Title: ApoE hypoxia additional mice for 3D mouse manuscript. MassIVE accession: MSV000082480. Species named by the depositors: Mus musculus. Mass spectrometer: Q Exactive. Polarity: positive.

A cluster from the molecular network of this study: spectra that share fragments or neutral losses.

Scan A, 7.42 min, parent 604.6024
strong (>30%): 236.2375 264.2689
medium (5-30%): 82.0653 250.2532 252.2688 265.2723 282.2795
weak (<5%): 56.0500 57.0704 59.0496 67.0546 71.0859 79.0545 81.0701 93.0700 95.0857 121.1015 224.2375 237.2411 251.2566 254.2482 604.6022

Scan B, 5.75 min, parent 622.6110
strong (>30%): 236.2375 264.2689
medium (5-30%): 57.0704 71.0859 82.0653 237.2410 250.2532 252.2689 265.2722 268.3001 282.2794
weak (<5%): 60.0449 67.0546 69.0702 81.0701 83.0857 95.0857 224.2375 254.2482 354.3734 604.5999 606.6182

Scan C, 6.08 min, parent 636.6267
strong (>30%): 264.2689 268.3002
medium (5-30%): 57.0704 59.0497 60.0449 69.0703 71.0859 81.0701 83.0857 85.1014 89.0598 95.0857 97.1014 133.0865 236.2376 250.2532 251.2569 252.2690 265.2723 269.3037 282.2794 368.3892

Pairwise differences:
B vs A: delta m/z 18.0086, +H2O
C vs B: delta m/z 14.0157, +CH2

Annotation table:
A: Fragments are those of a ceramide. Mass fits Cer 40:1;O2, C40H79NO3, as [M+H-H2O]+.
B: ceramide; Cer 40:1;O2; C40H79NO3; [M+H]+. Sum composition; the individual chains are not resolved.
C: Assigned ions: 282.2794 C18H36NO+, 268.3002 C18H38N+, 264.2689 C18H34N+, 250.2532 C17H32N+. Head-group and chain ions give ceramide: Cer 18:1;O2/23:0, C41H81NO3, [M+H]+.
